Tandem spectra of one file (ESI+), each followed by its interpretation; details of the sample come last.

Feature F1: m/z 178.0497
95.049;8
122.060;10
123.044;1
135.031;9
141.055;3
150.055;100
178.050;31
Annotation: Likely formula C9H7NO3 ([M+H]+, ion C9H8NO3+). Estimated probability 0.82. Observed at 126 s.
Fragment ions: 95.049 = C6H7O+; 122.060 = C7H8NO+; 150.055 = C8H8NO2+; 178.050 = precursor
Possible structures for C9H7NO3 [M+H]+ (probability): 18% 5-Methoxyisatin, COc1ccc2c(c1)C(=O)C(=O)N2; 82% none of these

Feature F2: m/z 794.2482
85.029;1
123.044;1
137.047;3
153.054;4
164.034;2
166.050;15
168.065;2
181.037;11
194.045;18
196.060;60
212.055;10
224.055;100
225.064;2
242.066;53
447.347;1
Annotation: Unknown. Observed at 124 s.

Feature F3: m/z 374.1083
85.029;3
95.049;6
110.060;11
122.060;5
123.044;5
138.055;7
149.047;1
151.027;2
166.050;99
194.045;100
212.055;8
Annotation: C15H19NO10, [M+H]+: DIMBOA + O-Hex or an isomer (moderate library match). COc1ccc2c(c1)OC(OC1OC(CO)C(O)C(O)C1O)C(=O)N2O. Observed at 127 s.
Fragment ions: 85.029 = C4H5O2+; 95.049 = C6H7O+; 110.060 = C6H8NO+; 122.060 = C7H8NO+; 138.055 = C7H8NO2+; 166.050 = C8H8NO3+; 194.045 = C9H8NO4+; 212.055 = C9H10NO5+

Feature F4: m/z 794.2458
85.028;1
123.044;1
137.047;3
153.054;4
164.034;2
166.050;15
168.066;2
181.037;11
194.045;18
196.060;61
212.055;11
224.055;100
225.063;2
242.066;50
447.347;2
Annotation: Unassigned. Observed at 122 s.

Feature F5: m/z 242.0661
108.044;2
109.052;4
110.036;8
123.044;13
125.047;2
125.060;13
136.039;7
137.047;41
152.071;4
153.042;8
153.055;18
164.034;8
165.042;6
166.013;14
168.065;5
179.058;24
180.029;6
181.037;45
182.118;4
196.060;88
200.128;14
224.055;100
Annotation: Composition C10H12NO6+; not identified further. Estimated probability 1.00. Observed at 127 s.
Fragment ions: 123.044 = C7H7O2+; 125.060 = C7H9O2+; 136.039 = C7H6NO2+; 137.047 = C7H7NO2+•; 152.071 = C8H10NO2+; 153.055 = C8H9O3+; 164.034 = C8H6NO3+; 166.013 = C7H4NO4+; 168.065 = C8H10NO3+; 179.058 = C9H9NO3+•; 180.029 = C8H6NO4+; 181.037 = C8H7NO4+•; 196.060 = C9H10NO4+; 224.055 = C10H10NO5+

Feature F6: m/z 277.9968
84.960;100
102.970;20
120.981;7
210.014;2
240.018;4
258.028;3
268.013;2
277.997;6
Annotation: No annotation. Observed at 130 s.

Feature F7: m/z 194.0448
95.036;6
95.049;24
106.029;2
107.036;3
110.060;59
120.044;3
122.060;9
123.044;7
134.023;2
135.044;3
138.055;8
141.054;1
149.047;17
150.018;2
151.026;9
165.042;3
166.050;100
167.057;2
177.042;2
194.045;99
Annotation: Composition C9H8NO4+; not identified further. Estimated probability 1.00. Observed at 128 s.
Fragment ions: 95.049 = C6H7O+; 110.060 = C6H8NO+; 122.060 = C7H8NO+; 123.044 = C7H7O2+; 138.055 = C7H8NO2+; 149.047 = C8H7NO2+•; 166.050 = C8H8NO3+; 194.045 = precursor

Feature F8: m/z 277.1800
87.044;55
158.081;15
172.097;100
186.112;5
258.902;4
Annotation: No annotation. Observed at 137 s.

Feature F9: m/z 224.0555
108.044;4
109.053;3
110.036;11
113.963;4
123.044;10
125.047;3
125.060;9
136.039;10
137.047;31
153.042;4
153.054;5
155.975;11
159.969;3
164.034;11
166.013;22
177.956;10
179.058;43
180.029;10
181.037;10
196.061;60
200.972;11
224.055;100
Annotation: Composition C10H10NO5+; not identified further. Possibly formed in the source. Estimated probability 1.00. Observed at 132 s.
Fragment ions: 108.044 = C6H6NO+; 110.036 = C6H6O2+•; 123.044 = C7H7O2+; 125.060 = C7H9O2+; 136.039 = C7H6NO2+; 137.047 = C7H7NO2+•; 153.054 = C8H9O3+; 164.034 = C8H6NO3+; 166.013 = C7H4NO4+; 179.058 = C9H9NO3+•; 180.029 = C8H6NO4+; 181.037 = C8H7NO4+•; 196.061 = C9H10NO4+; 224.055 = precursor

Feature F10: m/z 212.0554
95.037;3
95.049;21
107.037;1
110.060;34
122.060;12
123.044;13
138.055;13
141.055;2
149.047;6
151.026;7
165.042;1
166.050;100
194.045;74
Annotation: Composition C9H10NO5+; not identified further. Class: Benzoxazines. Estimated probability 1.00. Observed at 126 s.
Fragment ions: 95.049 = C6H7O+; 110.060 = C6H8NO+; 122.060 = C7H8NO+; 123.044 = C7H7O2+; 138.055 = C7H8NO2+; 166.050 = C8H8NO3+; 194.045 = C9H8NO4+

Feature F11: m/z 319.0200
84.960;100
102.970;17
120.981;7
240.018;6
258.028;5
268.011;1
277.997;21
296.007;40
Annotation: Not annotated. Observed at 131 s.

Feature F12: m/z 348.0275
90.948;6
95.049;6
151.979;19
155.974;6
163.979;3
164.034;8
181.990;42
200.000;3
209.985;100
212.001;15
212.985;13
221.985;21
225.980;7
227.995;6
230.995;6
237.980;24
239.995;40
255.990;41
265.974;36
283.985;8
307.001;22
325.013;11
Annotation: Not annotated. Observed at 131 s.

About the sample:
Organism: Zea mays, Bacillus subtilis
Instrument: Q-Exactive
Preparation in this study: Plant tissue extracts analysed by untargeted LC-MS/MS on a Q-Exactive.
Time: time point T4
Material: root
Data set: Corn Time Laps II
Keywords: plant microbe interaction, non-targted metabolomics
